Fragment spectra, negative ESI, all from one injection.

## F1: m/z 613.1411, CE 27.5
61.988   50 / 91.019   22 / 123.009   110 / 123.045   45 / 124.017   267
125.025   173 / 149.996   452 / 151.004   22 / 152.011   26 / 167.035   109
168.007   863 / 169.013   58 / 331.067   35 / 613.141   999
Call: Likely formula C26H30O17 ([M-H]-, ion C26H29O17-). Confidence 0.99.
Peaks: 123.045 C7H7O2- | 124.017 C6H4O3-• | 125.025 C6H5O3- | 167.035 C8H7O4- | 168.007 C7H4O5-• | 331.067 C13H15O10- | 613.141 C26H29O17- (precursor)

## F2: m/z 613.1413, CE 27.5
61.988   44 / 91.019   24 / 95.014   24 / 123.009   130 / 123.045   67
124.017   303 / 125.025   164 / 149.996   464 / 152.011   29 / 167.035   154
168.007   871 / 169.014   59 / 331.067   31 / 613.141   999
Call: Likely formula C26H30O17 ([M-H]-, ion C26H29O17-). Confidence 0.99.
Peaks: 123.045 C7H7O2- | 124.017 C6H4O3-• | 125.025 C6H5O3- | 167.035 C8H7O4- | 168.007 C7H4O5-• | 169.014 C7H5O5- | 613.141 C26H29O17- (precursor)

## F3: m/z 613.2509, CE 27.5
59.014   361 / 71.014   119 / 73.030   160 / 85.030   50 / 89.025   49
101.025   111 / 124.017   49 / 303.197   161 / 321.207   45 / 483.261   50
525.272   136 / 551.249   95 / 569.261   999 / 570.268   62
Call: Likely formula C29H42O14 ([M-H]-, ion C29H41O14-). Confidence 0.92.
Peaks: 59.014 C2H3O2- | 71.014 C3H3O2- | 73.030 C3H5O2- | 85.030 C4H5O2- | 89.025 C3H5O3- | 101.025 C4H5O3- | 303.197 C19H27O3- | 321.207 C19H29O4- | 483.261 C25H39O9- | 525.272 C27H41O10- | 551.249 C28H39O11- | 569.261 C28H41O12-

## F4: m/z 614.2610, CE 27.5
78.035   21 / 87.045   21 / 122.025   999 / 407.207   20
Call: Ion formula C32H40NO11-; adduct and structure open. Confidence 0.97.
Peaks: 122.025 C6H4NO2-

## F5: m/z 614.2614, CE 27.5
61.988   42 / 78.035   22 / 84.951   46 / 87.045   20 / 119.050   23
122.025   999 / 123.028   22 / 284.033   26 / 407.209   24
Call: Ion formula C32H40NO11-; adduct and structure open. Confidence 0.97.
Peaks: 122.025 C6H4NO2-

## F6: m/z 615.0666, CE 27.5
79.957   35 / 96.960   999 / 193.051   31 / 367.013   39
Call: Ion C24H23O17S-; neutral C24H24O17S, RDBE 13; structure open.
Peaks: 96.960 HO4S-

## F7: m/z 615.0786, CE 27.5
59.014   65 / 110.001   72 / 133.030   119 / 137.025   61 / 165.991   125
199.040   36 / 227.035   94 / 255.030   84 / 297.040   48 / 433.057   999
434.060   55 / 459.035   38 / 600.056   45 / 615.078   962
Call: Likely formula C31H20O14 ([M-H]-, ion C31H19O14-). Confidence 0.99.
Peaks: 59.014 C2H3O2- | 133.030 C8H5O2- | 137.025 C7H5O3- | 227.035 C13H7O4- | 297.040 C16H9O6- | 433.057 C23H13O9- | 615.078 C31H19O14- (precursor)

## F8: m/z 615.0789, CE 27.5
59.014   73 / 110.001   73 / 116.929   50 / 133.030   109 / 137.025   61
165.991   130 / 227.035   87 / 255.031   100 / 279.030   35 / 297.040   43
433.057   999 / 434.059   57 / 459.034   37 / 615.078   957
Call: Likely formula C31H20O14 ([M-H]-, ion C31H19O14-). Confidence 0.99.
Peaks: 59.014 C2H3O2- | 133.030 C8H5O2- | 137.025 C7H5O3- | 227.035 C13H7O4- | 297.040 C16H9O6- | 433.057 C23H13O9- | 615.078 C31H19O14- (precursor)

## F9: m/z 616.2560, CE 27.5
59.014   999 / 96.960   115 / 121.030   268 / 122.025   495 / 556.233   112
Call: Ion formula C35H38NO9-; adduct and structure open. Confidence 1.00.
Peaks: 59.014 C2H3O2- | 121.030 C7H5O2- | 122.025 C6H4NO2- | 556.233 C33H34NO7-

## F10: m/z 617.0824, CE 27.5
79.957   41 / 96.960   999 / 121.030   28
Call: Best formula C24H26O17S as [M-H]-; not identified further.
Peaks: 96.960 HO4S-

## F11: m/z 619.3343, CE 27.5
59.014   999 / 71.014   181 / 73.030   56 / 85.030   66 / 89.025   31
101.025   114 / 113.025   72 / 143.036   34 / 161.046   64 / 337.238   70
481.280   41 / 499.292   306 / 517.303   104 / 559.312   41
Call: Ion formula C30H51O13-; adduct and structure open. Confidence 0.97.
Peaks: 59.014 C2H3O2- | 71.014 C3H3O2- | 73.030 C3H5O2- | 85.030 C4H5O2- | 101.025 C4H5O3- | 113.025 C5H5O3- | 161.046 C6H9O5- | 337.238 C20H33O4- | 481.280 C26H41O8- | 499.292 C26H43O9- | 517.303 C26H45O10- | 559.312 C28H47O11-

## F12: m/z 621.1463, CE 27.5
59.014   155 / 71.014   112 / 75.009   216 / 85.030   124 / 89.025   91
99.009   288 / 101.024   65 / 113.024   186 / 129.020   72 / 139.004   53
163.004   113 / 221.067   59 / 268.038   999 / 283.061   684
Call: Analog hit: Oroxyloside | COc1c(OC2OC(C(=O)O)C(O)C(O)C2O)cc2oc(-c3ccccc3)cc(=O)c2c1O | [M-H]- | delta +162.0528 | +C6H10O5. Ion C28H29O16-, neutral C28H30O16. The scaffold is a hypothesis.
Peaks: 59.014 C2H3O2- | 71.014 C3H3O2- | 75.009 C2H3O3- | 85.030 C4H5O2- | 99.009 C4H3O3- | 113.024 C5H5O3- | 129.020 C5H5O4- | 221.067 C8H13O7- | 268.038 C15H8O5-• | 283.061 C16H11O5-

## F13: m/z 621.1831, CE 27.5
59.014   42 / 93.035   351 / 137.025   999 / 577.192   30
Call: Likely formula C29H34O15 ([M-H]-, ion C29H33O15-). Confidence 0.73.
Peaks: 59.014 C2H3O2- | 93.035 C6H5O- | 137.025 C7H5O3-

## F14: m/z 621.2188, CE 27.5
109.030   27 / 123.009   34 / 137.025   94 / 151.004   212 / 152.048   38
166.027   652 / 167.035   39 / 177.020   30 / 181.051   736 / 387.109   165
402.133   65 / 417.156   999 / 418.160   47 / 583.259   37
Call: Likely formula C30H38O14 ([M-H]-, ion C30H37O14-). Class: Lignan glycosides. Confidence 0.99.
Peaks: 137.025 C7H5O3- | 166.027 C8H6O4-• | 181.051 C9H9O4- | 387.109 C20H19O8- | 417.156 C22H25O8-
Ranked candidates for C30H38O14 [M-H]-: 0.26 COc1cc(C2OCC3C(c4cc(OC)c(OC5OC(COC(C)=O)C(O)C(O)C5O)c(OC)c4)OCC23)cc(OC)c1O | 0.74 not listed

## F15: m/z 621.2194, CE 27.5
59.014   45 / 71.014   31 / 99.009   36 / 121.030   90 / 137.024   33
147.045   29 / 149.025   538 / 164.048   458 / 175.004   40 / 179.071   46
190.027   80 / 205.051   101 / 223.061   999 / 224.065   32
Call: Ion formula probably C30H37O14-. Confidence 0.51.
Peaks: 59.014 C2H3O2- | 121.030 C7H5O2- | 149.025 C8H5O3- | 164.048 C9H8O3-• | 179.071 C10H11O3- | 205.051 C11H9O4- | 223.061 C11H11O5-

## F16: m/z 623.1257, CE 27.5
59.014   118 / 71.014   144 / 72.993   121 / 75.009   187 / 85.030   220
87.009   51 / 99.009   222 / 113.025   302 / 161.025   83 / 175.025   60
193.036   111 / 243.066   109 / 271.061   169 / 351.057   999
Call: Likely formula C27H28O17 ([M-H]-, ion C27H27O17-). Confidence 0.99.
Peaks: 59.014 C2H3O2- | 71.014 C3H3O2- | 72.993 C2HO3- | 75.009 C2H3O3- | 85.030 C4H5O2- | 87.009 C3H3O3- | 99.009 C4H3O3- | 113.025 C5H5O3- | 161.025 C9H5O3- | 175.025 C6H7O6- | 193.036 C6H9O7- | 243.066 C14H11O4- | 271.061 C15H11O5- | 351.057 C12H15O12-

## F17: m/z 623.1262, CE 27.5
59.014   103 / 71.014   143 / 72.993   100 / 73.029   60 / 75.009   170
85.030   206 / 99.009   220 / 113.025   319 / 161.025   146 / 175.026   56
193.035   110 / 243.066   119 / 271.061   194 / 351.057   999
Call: Likely formula C27H28O17 ([M-H]-, ion C27H27O17-). Confidence 0.99.
Peaks: 59.014 C2H3O2- | 71.014 C3H3O2- | 72.993 C2HO3- | 73.029 C3H5O2- | 75.009 C2H3O3- | 85.030 C4H5O2- | 99.009 C4H3O3- | 113.025 C5H5O3- | 161.025 C9H5O3- | 175.026 C6H7O6- | 193.035 C6H9O7- | 243.066 C14H11O4- | 271.061 C15H11O5- | 351.057 C12H15O12-

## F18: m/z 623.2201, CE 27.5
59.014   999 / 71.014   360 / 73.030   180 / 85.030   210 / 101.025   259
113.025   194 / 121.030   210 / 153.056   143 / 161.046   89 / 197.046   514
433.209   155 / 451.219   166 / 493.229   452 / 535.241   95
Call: Ion formula C26H39O17-; adduct and structure open. Confidence 0.96.
Peaks: 59.014 C2H3O2- | 71.014 C3H3O2- | 73.030 C3H5O2- | 85.030 C4H5O2- | 101.025 C4H5O3- | 113.025 C5H5O3- | 121.030 C7H5O2- | 153.056 C8H9O3- | 161.046 C6H9O5- | 197.046 C9H9O5- | 433.209 C20H33O10- | 451.219 C20H35O11- | 493.229 C22H37O12- | 535.241 C24H39O13-

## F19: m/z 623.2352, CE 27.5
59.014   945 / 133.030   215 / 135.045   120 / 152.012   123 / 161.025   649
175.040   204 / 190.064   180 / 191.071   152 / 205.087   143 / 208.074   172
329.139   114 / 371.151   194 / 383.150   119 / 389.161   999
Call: Likely formula C30H40O14 ([M-H]-, ion C30H39O14-). Confidence 0.92.
Peaks: 59.014 C2H3O2- | 133.030 C8H5O2- | 135.045 C8H7O2- | 152.012 C7H4O4-• | 161.025 C9H5O3- | 175.040 C10H7O3- | 190.064 C11H10O3-• | 191.071 C11H11O3- | 205.087 C12H13O3- | 208.074 C11H12O4-• | 329.139 C19H21O5- | 371.151 C21H23O6- | 383.150 C22H23O6- | 389.161 C21H25O7-

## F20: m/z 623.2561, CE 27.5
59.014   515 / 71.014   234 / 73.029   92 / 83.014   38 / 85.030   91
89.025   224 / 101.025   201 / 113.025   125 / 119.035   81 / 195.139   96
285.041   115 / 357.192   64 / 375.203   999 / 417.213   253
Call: Ion formula C27H43O16-; adduct and structure open. Confidence 0.98.
Peaks: 59.014 C2H3O2- | 71.014 C3H3O2- | 73.029 C3H5O2- | 85.030 C4H5O2- | 89.025 C3H5O3- | 101.025 C4H5O3- | 113.025 C5H5O3- | 119.035 C4H7O4- | 195.139 C12H19O2- | 285.041 C15H9O6- | 357.192 C18H29O7- | 375.203 C18H31O8- | 417.213 C20H33O9-

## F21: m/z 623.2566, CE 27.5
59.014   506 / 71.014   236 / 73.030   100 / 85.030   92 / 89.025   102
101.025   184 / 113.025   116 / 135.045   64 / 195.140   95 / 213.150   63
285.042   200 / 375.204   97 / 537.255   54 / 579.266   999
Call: Ion formula C27H43O16-; adduct and structure open. Confidence 0.99.
Peaks: 59.014 C2H3O2- | 71.014 C3H3O2- | 73.030 C3H5O2- | 85.030 C4H5O2- | 89.025 C3H5O3- | 101.025 C4H5O3- | 113.025 C5H5O3- | 135.045 C8H7O2- | 195.140 C12H19O2- | 213.150 C12H21O3- | 285.042 C15H9O6- | 375.204 C18H31O8- | 537.255 C24H41O13- | 579.266 C26H43O14-

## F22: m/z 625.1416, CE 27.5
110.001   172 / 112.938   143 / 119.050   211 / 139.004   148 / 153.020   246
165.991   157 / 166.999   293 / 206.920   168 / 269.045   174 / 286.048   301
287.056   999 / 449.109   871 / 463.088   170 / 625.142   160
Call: Likely formula C27H30O17 ([M-H]-, ion C27H29O17-). Confidence 0.99.
Peaks: 119.050 C8H7O- | 153.020 C7H5O4- | 286.048 C15H10O6-• | 287.056 C15H11O6- | 449.109 C21H21O11- | 463.088 C21H19O12- | 625.142 C27H29O17- (precursor)

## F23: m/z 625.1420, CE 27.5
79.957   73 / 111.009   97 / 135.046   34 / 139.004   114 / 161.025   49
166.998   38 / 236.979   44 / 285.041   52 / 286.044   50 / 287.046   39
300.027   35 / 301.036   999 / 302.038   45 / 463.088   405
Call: Likely formula C27H30O17 ([M-H]-, ion C27H29O17-). Confidence 0.99.
Peaks: 111.009 C5H3O3- | 161.025 C9H5O3- | 285.041 C15H9O6- | 301.036 C15H9O7- | 463.088 C21H19O12-

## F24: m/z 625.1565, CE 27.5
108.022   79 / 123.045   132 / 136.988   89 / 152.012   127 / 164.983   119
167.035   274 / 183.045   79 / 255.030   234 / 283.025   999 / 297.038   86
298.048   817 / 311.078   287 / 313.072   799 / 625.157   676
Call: Ion formula C31H29O14-; adduct and structure open. Confidence 1.00.
Peaks: 123.045 C7H7O2- | 152.012 C7H4O4-• | 167.035 C8H7O4- | 183.045 C12H7O2- | 298.048 C16H10O6-• | 311.078 C14H15O8- | 313.072 C17H13O6- | 625.157 C31H29O14- (precursor)

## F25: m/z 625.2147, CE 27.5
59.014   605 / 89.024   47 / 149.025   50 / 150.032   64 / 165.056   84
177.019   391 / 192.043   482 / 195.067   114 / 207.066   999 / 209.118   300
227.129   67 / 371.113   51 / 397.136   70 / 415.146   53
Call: Ion formula probably C29H37O15-. Confidence 0.86.
Peaks: 59.014 C2H3O2- | 89.024 C3H5O3- | 149.025 C8H5O3- | 165.056 C9H9O3- | 177.019 C9H5O4- | 192.043 C10H8O4-• | 195.067 C10H11O4- | 207.066 C11H11O4- | 209.118 C12H17O3- | 227.129 C12H19O4- | 371.113 C20H19O7- | 397.136 C15H25O12- | 415.146 C15H27O13-

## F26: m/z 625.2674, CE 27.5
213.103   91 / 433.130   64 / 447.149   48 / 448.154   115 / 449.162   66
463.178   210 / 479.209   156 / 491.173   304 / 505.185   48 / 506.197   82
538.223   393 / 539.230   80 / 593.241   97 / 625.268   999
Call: Likely formula C35H38N4O7 ([M-H]-, ion C35H37N4O7-). Confidence 0.94.
Peaks: 213.103 C13H13N2O- | 447.149 C29H21NO4-• | 479.209 C29H27N4O3- | 491.173 C29H23N4O4- | 505.185 C27H27N3O7-• | 506.197 C32H28NO5- | 539.230 C31H31N4O5- | 593.241 C34H33N4O6- | 625.268 C35H37N4O7- (precursor)

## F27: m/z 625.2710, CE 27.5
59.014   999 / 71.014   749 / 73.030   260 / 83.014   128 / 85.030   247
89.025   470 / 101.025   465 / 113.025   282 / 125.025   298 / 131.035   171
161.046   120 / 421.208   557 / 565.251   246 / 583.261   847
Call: Ion formula C27H45O16-; adduct and structure open. Confidence 0.99.
Peaks: 59.014 C2H3O2- | 71.014 C3H3O2- | 73.030 C3H5O2- | 83.014 C4H3O2- | 85.030 C4H5O2- | 89.025 C3H5O3- | 101.025 C4H5O3- | 113.025 C5H5O3- | 125.025 C6H5O3- | 131.035 C5H7O4- | 161.046 C6H9O5- | 421.208 C19H33O10- | 565.251 C25H41O14- | 583.261 C25H43O15-

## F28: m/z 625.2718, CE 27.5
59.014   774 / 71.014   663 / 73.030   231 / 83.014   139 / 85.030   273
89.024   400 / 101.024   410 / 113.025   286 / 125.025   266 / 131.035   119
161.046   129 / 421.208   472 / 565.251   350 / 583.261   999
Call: Ion formula C27H45O16-; adduct and structure open. Confidence 0.99.
Peaks: 59.014 C2H3O2- | 71.014 C3H3O2- | 73.030 C3H5O2- | 83.014 C4H3O2- | 85.030 C4H5O2- | 89.024 C3H5O3- | 101.024 C4H5O3- | 113.025 C5H5O3- | 125.025 C6H5O3- | 131.035 C5H7O4- | 161.046 C6H9O5- | 421.208 C19H33O10- | 565.251 C25H41O14- | 583.261 C25H43O15-

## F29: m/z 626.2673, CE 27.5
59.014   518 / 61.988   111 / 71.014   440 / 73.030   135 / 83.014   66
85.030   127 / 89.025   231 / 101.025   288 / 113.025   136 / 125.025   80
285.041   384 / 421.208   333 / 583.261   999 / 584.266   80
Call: Ion formula probably C26H44NO16-. Confidence 0.64.
Peaks: 59.014 C2H3O2- | 71.014 C3H3O2- | 73.030 C3H5O2- | 83.014 C4H3O2- | 85.030 C4H5O2- | 89.025 C3H5O3- | 101.025 C4H5O3- | 113.025 C5H5O3- | 125.025 C6H5O3- | 285.041 C15H9O6- | 421.208 C19H33O10- | 583.261 C25H43O15-

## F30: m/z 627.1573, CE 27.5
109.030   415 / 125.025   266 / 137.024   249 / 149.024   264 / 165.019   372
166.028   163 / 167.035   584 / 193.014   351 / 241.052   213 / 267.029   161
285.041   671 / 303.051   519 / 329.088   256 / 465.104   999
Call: Likely formula C27H32O17 ([M-H]-, ion C27H31O17-). Confidence 0.99.
Peaks: 109.030 C6H5O2- | 125.025 C6H5O3- | 137.024 C7H5O3- | 149.024 C8H5O3- | 165.019 C8H5O4- | 166.028 C8H6O4-• | 167.035 C8H7O4- | 193.014 C9H5O5- | 241.052 C14H9O4- | 285.041 C15H9O6- | 303.051 C15H11O7- | 329.088 C14H17O9- | 465.104 C21H21O12-

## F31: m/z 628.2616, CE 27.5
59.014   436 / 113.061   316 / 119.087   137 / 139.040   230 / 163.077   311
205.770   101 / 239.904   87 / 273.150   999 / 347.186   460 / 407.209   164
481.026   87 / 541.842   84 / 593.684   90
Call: Level 4: C29H42NO14-.
Peaks: 59.014 C2H3O2- | 113.061 C6H9O2- | 119.087 C9H11- | 139.040 C7H7O3- | 163.077 C10H11O2- | 273.150 C17H21O3- | 347.186 C20H27O5- | 407.209 C22H31O7-

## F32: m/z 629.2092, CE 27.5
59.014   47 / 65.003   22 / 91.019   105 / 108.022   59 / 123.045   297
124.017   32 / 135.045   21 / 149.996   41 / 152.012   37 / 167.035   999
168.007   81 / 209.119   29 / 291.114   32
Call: Likely formula C28H38O16 ([M-H]-, ion C28H37O16-). Confidence 0.91.
Peaks: 59.014 C2H3O2- | 123.045 C7H7O2- | 167.035 C8H7O4-

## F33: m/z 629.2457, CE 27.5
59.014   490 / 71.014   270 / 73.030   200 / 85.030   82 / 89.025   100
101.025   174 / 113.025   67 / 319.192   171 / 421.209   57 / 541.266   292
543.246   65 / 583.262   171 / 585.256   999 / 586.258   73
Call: Likely formula C29H42O15 ([M-H]-, ion C29H41O15-). Confidence 0.97.
Peaks: 59.014 C2H3O2- | 71.014 C3H3O2- | 73.030 C3H5O2- | 85.030 C4H5O2- | 89.025 C3H5O3- | 101.025 C4H5O3- | 113.025 C5H5O3- | 319.192 C19H27O4- | 421.209 C19H33O10- | 541.266 C27H41O11- | 543.246 C26H39O12- | 585.256 C28H41O13-

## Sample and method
Species named by the depositors: Scutellaria barbata
Acquired on: Q Exactive
Study: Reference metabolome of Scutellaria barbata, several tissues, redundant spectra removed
